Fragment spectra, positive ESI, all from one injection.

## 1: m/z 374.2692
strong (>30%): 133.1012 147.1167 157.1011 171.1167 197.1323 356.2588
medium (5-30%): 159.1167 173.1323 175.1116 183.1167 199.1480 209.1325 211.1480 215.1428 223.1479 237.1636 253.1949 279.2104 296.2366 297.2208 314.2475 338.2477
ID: Ion formula C23H36NO3+; adduct and structure open. Estimated probability 1.00. RT = 364 s.
Annotated peaks: 356.2588 = C23H34NO2+ loss of H2O | 338.2477 = C23H32NO+ loss of 2 H2O | 314.2475 = C21H32NO+ loss of C2H4O2 | 297.2208 = C21H29O+ loss of C2H7NO2 | 296.2366 = C21H30N+ loss of C2H6O3 | 279.2104 = C21H27+ loss of C2H9NO3 | 253.1949 = C19H25+ | 215.1428 = C15H19O+ | 211.1480 = C16H19+ | 199.1480 = C15H19+ | 197.1323 = C15H17+ | 183.1167 = C14H15+ | 175.1116 = C12H15O+ | 173.1323 = C13H17+ | 171.1167 = C13H15+ | 159.1167 = C12H15+ | 157.1011 = C12H13+ | 147.1167 = C11H15+ | 133.1012 = C10H13+

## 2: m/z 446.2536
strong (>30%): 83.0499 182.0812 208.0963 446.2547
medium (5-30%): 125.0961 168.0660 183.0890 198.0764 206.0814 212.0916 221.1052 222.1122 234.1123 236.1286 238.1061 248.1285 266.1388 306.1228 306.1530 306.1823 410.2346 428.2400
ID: Tentative composition C25H36NO6+. Estimated probability 0.83. RT = 382 s.
Annotated peaks: 446.2547 = C25H36NO6+ precursor | 410.2346 = C25H32NO4+ loss of 2 H2O | 306.1823 = C18H26O4+• | 266.1388 = C14H20NO4+ | 248.1285 = C14H18NO3+ | 236.1286 = C13H18NO3+ | 234.1123 = C13H16NO3+ | 222.1122 = C12H16NO3+ | 221.1052 = C12H15NO3+• | 212.0916 = C10H14NO4+ | 208.0963 = C11H14NO3+ | 206.0814 = C11H12NO3+ | 198.0764 = C9H12NO4+ | 183.0890 = C9H13NO3+• | 182.0812 = C9H12NO3+ | 168.0660 = C8H10NO3+ | 125.0961 = C8H13O+ | 83.0499 = C5H7O+

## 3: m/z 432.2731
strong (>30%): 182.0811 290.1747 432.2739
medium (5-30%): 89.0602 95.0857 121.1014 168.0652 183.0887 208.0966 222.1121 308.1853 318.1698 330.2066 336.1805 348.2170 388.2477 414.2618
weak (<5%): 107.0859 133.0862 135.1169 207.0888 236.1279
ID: Ion C25H38NO5+, likely [M+H]+ of C25H37NO5; structure open. Estimated probability 0.94. RT = 407 s.
Annotated peaks: 432.2739 = C25H38NO5+ precursor | 388.2477 = C23H34NO4+ loss of C2H4O | 348.2170 = C20H30NO4+ loss of C5H8O | 336.1805 = C18H26NO5+ loss of C7H12 | 330.2066 = C20H28NO3+ | 318.1698 = C18H24NO4+ | 308.1853 = C17H26NO4+ | 290.1747 = C17H24NO3+ | 236.1279 = C13H18NO3+ | 222.1121 = C12H16NO3+ | 208.0966 = C11H14NO3+ | 183.0887 = C9H13NO3+• | 182.0811 = C9H12NO3+ | 168.0652 = C8H10NO3+ | 121.1014 = C9H13+ | 107.0859 = C8H11+ | 95.0857 = C7H11+

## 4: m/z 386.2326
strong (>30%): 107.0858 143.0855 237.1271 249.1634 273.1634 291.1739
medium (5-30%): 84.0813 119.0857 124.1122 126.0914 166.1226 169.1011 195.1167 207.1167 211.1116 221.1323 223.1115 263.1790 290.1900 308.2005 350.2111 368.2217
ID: Ion C23H32NO4+, likely [M+H]+ of C23H31NO4; structure open. Estimated probability 0.90. RT = 371 s.
Annotated peaks: 368.2217 = C23H30NO3+ loss of H2O | 350.2111 = C23H28NO2+ loss of 2 H2O | 308.2005 = C21H26NO+ loss of C2H6O3 | 291.1739 = C21H23O+ loss of C2H9NO3 | 290.1900 = C21H24N+ loss of C2H8O4 | 273.1634 = C21H21+ | 263.1790 = C20H23+ | 249.1634 = C19H21+ | 237.1271 = C17H17O+ | 223.1115 = C16H15O+ | 221.1323 = C17H17+ | 211.1116 = C15H15O+ | 207.1167 = C16H15+ | 195.1167 = C15H15+ | 169.1011 = C13H13+ | 166.1226 = C10H16NO+ | 143.0855 = C11H11+ | 126.0914 = C7H12NO+ | 124.1122 = C8H14N+ | 119.0857 = C9H11+ | 107.0858 = C8H11+ | 84.0813 = C5H10N+

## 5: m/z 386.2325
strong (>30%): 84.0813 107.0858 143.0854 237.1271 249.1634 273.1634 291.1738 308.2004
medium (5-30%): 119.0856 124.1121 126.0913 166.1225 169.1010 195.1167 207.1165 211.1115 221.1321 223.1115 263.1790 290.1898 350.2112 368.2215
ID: Ion C23H32NO4+, likely [M+H]+ of C23H31NO4; structure open. Estimated probability 0.90. RT = 365 s.
Annotated peaks: 368.2215 = C23H30NO3+ loss of H2O | 350.2112 = C23H28NO2+ loss of 2 H2O | 308.2004 = C21H26NO+ loss of C2H6O3 | 291.1738 = C21H23O+ loss of C2H9NO3 | 290.1898 = C21H24N+ loss of C2H8O4 | 273.1634 = C21H21+ | 263.1790 = C20H23+ | 249.1634 = C19H21+ | 237.1271 = C17H17O+ | 223.1115 = C16H15O+ | 221.1321 = C17H17+ | 211.1115 = C15H15O+ | 207.1165 = C16H15+ | 195.1167 = C15H15+ | 169.1010 = C13H13+ | 166.1225 = C10H16NO+ | 143.0854 = C11H11+ | 126.0913 = C7H12NO+ | 124.1121 = C8H14N+ | 119.0856 = C9H11+ | 107.0858 = C8H11+ | 84.0813 = C5H10N+

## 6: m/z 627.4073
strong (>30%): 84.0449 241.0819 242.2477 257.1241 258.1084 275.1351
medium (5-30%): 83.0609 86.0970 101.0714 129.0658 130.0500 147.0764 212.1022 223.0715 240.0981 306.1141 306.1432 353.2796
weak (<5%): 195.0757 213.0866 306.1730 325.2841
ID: Ion C30H55N6O8+, likely [M+H]+ of C30H54N6O8; structure open. Class: Polypeptides. Estimated probability 0.93. RT = 377 s.
Annotated peaks: 353.2796 = C20H37N2O3+ | 275.1351 = C10H19N4O5+ | 258.1084 = C10H16N3O5+ | 242.2477 = C15H32NO+ | 241.0819 = C10H13N2O5+ | 240.0981 = C10H14N3O4+ | 223.0715 = C10H11N2O4+ | 212.1022 = C9H14N3O3+ | 195.0757 = C9H11N2O3+ | 147.0764 = C5H11N2O3+ | 130.0500 = C5H8NO3+ | 129.0658 = C5H9N2O2+ | 101.0714 = C4H9N2O+ | 86.0970 = C5H12N+ | 84.0449 = C4H6NO+ | 83.0609 = C4H7N2+

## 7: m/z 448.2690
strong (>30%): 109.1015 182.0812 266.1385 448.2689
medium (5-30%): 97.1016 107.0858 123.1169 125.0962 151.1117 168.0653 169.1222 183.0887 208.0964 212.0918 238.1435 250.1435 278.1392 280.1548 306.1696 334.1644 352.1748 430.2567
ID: Tentative composition C25H38NO6+. Possibly formed in the source. Estimated probability 0.72. RT = 387 s.
Annotated peaks: 448.2689 = C25H38NO6+ precursor | 352.1748 = C18H26NO6+ loss of C7H12 | 334.1644 = C18H24NO5+ | 306.1696 = C17H24NO4+ | 280.1548 = C15H22NO4+ | 278.1392 = C15H20NO4+ | 266.1385 = C14H20NO4+ | 250.1435 = C14H20NO3+ | 238.1435 = C13H20NO3+ | 212.0918 = C10H14NO4+ | 208.0964 = C11H14NO3+ | 182.0812 = C9H12NO3+ | 169.1222 = C10H17O2+ | 168.0653 = C8H10NO3+ | 151.1117 = C10H15O+ | 125.0962 = C8H13O+ | 123.1169 = C9H15+ | 109.1015 = C8H13+ | 107.0858 = C8H11+ | 97.1016 = C7H13+

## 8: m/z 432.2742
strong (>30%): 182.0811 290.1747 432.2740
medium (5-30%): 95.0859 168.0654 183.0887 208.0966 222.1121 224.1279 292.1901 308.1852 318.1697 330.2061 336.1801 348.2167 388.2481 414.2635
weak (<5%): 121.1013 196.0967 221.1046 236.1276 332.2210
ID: Ion C25H38NO5+, likely [M+H]+ of C25H37NO5; structure open. Estimated probability 0.93. RT = 401 s.
Annotated peaks: 432.2740 = C25H38NO5+ precursor | 414.2635 = C25H36NO4+ loss of H2O | 388.2481 = C23H34NO4+ loss of C2H4O | 348.2167 = C20H30NO4+ loss of C5H8O | 336.1801 = C18H26NO5+ loss of C7H12 | 330.2061 = C20H28NO3+ | 318.1697 = C18H24NO4+ | 308.1852 = C17H26NO4+ | 292.1901 = C17H26NO3+ | 290.1747 = C17H24NO3+ | 236.1276 = C13H18NO3+ | 224.1279 = C12H18NO3+ | 222.1121 = C12H16NO3+ | 208.0966 = C11H14NO3+ | 196.0967 = C10H14NO3+ | 182.0811 = C9H12NO3+ | 168.0654 = C8H10NO3+ | 95.0859 = C7H11+

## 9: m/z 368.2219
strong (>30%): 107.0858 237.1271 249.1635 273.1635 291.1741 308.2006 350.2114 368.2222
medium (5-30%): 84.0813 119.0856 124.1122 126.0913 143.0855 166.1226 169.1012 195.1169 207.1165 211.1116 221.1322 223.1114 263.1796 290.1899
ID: Ion formula C23H30NO3+; adduct and structure open. Estimated probability 1.00. RT = 365 s.
Annotated peaks: 368.2222 = C23H30NO3+ precursor | 350.2114 = C23H28NO2+ loss of H2O | 308.2006 = C21H26NO+ loss of C2H4O2 | 291.1741 = C21H23O+ loss of C2H7NO2 | 290.1899 = C21H24N+ loss of C2H6O3 | 273.1635 = C21H21+ loss of C2H9NO3 | 263.1796 = C20H23+ | 249.1635 = C19H21+ | 237.1271 = C17H17O+ | 223.1114 = C16H15O+ | 221.1322 = C17H17+ | 211.1116 = C15H15O+ | 207.1165 = C16H15+ | 195.1169 = C15H15+ | 169.1012 = C13H13+ | 166.1226 = C10H16NO+ | 143.0855 = C11H11+ | 126.0913 = C7H12NO+ | 124.1122 = C8H14N+ | 119.0856 = C9H11+ | 107.0858 = C8H11+ | 84.0813 = C5H10N+

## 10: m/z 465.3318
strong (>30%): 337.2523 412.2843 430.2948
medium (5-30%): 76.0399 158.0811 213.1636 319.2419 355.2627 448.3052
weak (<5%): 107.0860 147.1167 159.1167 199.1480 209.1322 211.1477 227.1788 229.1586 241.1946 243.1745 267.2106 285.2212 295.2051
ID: Ion formula C26H45N2O5+; adduct and structure open. Class: Steroids and steroid derivatives. Estimated probability 1.00. RT = 368 s.
Annotated peaks: 448.3052 = C26H42NO5+ loss of NH3 | 430.2948 = C26H40NO4+ loss of H2O + NH3 | 412.2843 = C26H38NO3+ loss of 2 H2O + NH3 | 355.2627 = C24H35O2+ | 337.2523 = C24H33O+ | 319.2419 = C24H31+ | 227.1788 = C17H23+ | 213.1636 = C16H21+ | 158.0811 = C7H12NO3+ | 76.0399 = C2H6NO2+

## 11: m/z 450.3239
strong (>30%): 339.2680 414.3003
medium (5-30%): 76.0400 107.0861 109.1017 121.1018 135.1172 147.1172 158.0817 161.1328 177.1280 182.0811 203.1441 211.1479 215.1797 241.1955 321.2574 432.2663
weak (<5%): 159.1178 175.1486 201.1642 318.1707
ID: [M+H]+ of C26H43NO5: Glycoursodeoxycholic acid, CC(CCC(=O)NCC(=O)O)C1CCC2C3C(O)CC4CC(O)CCC4(C)C3CCC12C, or an isomer much like it. Class: Steroids and steroid derivatives. Estimated probability 0.97. RT = 374 s.
Structure candidates for C26H43NO5 [M+H]+, most likely first: glycodeoxycholic acid, CC(CCC(=O)NCC(=O)O)C1CCC2C3CCC4CC(O)CCC4(C)C3CC(O)C12C, p=30% | Glycoursodeoxycholic acid, CC(CCC(=O)NCC(=O)O)C1CCC2C3C(O)CC4CC(O)CCC4(C)C3CCC12C, p=11% | other, p=59%
Annotated peaks: 414.3003 = C26H40NO3+ loss of 2 H2O | 339.2680 = C24H35O+ | 321.2574 = C24H33+ | 241.1955 = C18H25+ | 215.1797 = C16H23+ | 211.1479 = C16H19+ | 203.1441 = C14H19O+ | 201.1642 = C15H21+ | 182.0811 = C9H12NO3+ | 177.1280 = C12H17O+ | 175.1486 = C13H19+ | 161.1328 = C12H17+ | 159.1178 = C12H15+ | 158.0817 = C7H12NO3+ | 147.1172 = C11H15+ | 135.1172 = C10H15+ | 121.1018 = C9H13+ | 109.1017 = C8H13+ | 107.0861 = C8H11+ | 76.0400 = C2H6NO2+

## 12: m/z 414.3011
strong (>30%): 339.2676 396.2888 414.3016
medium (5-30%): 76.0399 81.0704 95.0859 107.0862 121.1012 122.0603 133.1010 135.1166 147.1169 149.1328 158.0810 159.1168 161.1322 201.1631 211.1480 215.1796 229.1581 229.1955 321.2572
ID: Ion formula C26H40NO3+; adduct and structure open. Class: Steroids and steroid derivatives. Estimated probability 1.00. RT = 367 s.
Annotated peaks: 414.3016 = C26H40NO3+ precursor | 396.2888 = C26H38NO2+ loss of H2O | 339.2676 = C24H35O+ loss of C2H5NO2 | 321.2572 = C24H33+ loss of C2H7NO3 | 229.1955 = C17H25+ | 229.1581 = C16H21O+ | 215.1796 = C16H23+ | 211.1480 = C16H19+ | 201.1631 = C15H21+ | 161.1322 = C12H17+ | 159.1168 = C12H15+ | 158.0810 = C7H12NO3+ | 149.1328 = C11H17+ | 147.1169 = C11H15+ | 135.1166 = C10H15+ | 133.1010 = C10H13+ | 122.0603 = C7H8NO+ | 121.1012 = C9H13+ | 107.0862 = C8H11+ | 95.0859 = C7H11+ | 81.0704 = C6H9+ | 76.0399 = C2H6NO2+

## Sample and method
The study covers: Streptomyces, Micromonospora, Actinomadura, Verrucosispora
MS platform: Q Exactive
Extract: ethyl acetate
Strain: PTE-061
Medium: medium A1
Material: bacterial culture crude extract
Method: Q Exactive, C18, positive mode
Time: 7 days
Study: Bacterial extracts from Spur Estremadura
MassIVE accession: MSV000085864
